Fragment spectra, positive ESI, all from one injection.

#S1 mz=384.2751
'335.2218','100' "C20H31O4+"
'366.3158','87'
'317.2112','85' "C20H29O3+"
'293.2111','71' "C18H29O3+"
'271.2057','61' "C19H27O+"
'275.2004','48' "C18H27O2+"
'257.1900','39' "C18H25O+"
'299.2001','31' "C20H27O2+"
'307.2263','30' "C19H31O3+"
'151.1119','25' "C10H15O+"
'119.0856','23' "C9H11+"
'123.0805','23' "C8H11O+"
'247.2058','23' "C17H27O+"
'147.1169','22' "C11H15+"
'173.1327','22' "C13H17+"
'137.1325','21' "C10H17+"
'289.2160','20' "C19H29O2+"
'149.0962','17' "C10H13O+"
'121.1013','17' "C9H13+"
'367.2484','16' "C21H35O5+"
'229.1951','15'
'151.0755','15' "C9H11O2+"
-> Likely formula C21H34O5 ([M+NH4]+, ion C21H38NO5+). RT 10.1 min.

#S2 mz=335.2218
'317.2115','100' "C20H29O3+"
'151.1119','74' "C10H15O+"
'151.0756','70' "C9H11O2+"
'299.2004','48' "C20H27O2+"
'149.0963','46' "C10H13O+"
'289.2161','42' "C19H29O2+"
'229.1953','35' "C17H25+"
'123.0806','34' "C8H11O+"
'179.1432','33' "C12H19O+"
'165.1276','29' "C11H17O+"
'163.1118','26' "C11H15O+"
'257.1902','26' "C18H25O+"
'113.0598','26' "C6H9O2+"
'123.1168','26' "C9H15+"
'191.1430','26' "C13H19O+"
'121.1013','24' "C9H13+"
'335.2196','20' "C20H31O4+ (precursor)"
'137.1327','20' "C10H17+"
'107.0857','18' "C8H11+"
'95.0856','16' "C7H11+"
'135.1169','16' "C10H15+"
'125.0962','16' "C8H13O+"
-> Composition C20H31O4+; not identified further. RT 10.1 min.

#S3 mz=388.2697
'261.1850','100' "C17H25O2+"
'279.1955','74' "C17H27O3+"
'321.2064','71' "C19H29O4+"
'289.1798','69' "C18H25O3+"
'311.2216','58' "C18H31O4+"
'83.0857','50' "C6H11+"
'123.1169','47' "C9H15+"
'183.1382','40' "C11H19O2+"
'307.1901','38' "C18H27O4+"
'370.3476','34'
'269.2475','32' "C17H33O2+"
'339.2167','31' "C19H31O5+"
'151.1120','26' "C10H15O+"
'143.1068','24' "C8H15O2+"
'233.1906','19'
'169.1226','19' "C10H17O2+"
'293.2107','18' "C18H29O3+"
'109.1013','17' "C8H13+"
'243.1748','17' "C17H23O+"
'357.2274','16' "C19H33O6+"
'91.0543','15' "C7H7+"
'179.1069','14' "C11H15O2+"
-> Composition C20H38NO6+; not identified further. RT 10.1 min.

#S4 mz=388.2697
'261.1851','100' "C17H25O2+"
'339.2171','86' "C19H31O5+"
'321.2062','84' "C19H29O4+"
'289.1798','83' "C18H25O3+"
'233.1903','82'
'307.1902','47' "C18H27O4+"
'293.2111','32' "C18H29O3+"
'243.1745','30' "C17H23O+"
'279.1956','28' "C17H27O3+"
'251.1281','22'
'251.2006','20' "C16H27O2+"
'271.1693','19' "C18H23O2+"
'139.0755','18' "C8H11O2+"
'311.2216','15' "C18H31O4+"
'147.1169','13' "C11H15+"
'205.1954','13' "C15H25+"
'151.1118','12' "C10H15O+"
'215.1799','9'
'149.1328','8' "C11H17+"
'111.1169','8' "C8H15+"
'195.1380','8' "C12H19O2+"
'123.1168','7' "C9H15+"
-> Likely formula C20H34O6 ([M+NH4]+, ion C20H38NO6+). RT 10.2 min.

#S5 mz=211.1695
'211.1695','100' "C13H23O2+ (precursor)"
'95.0856','93' "C7H11+"
'109.1013','69' "C8H13+"
'123.0806','61' "C8H11O+"
'165.1640','36' "C12H21+"
'123.1169','30' "C9H15+"
'141.0911','29' "C8H13O2+"
'97.1013','26' "C7H13+"
'83.0858','23' "C6H11+"
'81.0701','15' "C6H9+"
'137.0962','14' "C9H13O+"
'85.1014','14' "C6H13+"
'127.0754','11' "C7H11O2+"
'109.0649','10' "C7H9O+"
'113.0598','7' "C6H9O2+"
'99.0805','7' "C6H11O+"
'155.1068','6' "C9H15O2+"
'95.0492','6' "C6H7O+"
'83.0494','6' "C5H7O+"
'111.1170','6' "C8H15+"
'125.0599','5' "C7H9O2+"
'85.0650','4' "C5H9O+"
-> Composition C13H23O2+; not identified further. RT 10.1 min.

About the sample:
Source given for the study: environmental samples
Instrument: Q Exactive
Preparation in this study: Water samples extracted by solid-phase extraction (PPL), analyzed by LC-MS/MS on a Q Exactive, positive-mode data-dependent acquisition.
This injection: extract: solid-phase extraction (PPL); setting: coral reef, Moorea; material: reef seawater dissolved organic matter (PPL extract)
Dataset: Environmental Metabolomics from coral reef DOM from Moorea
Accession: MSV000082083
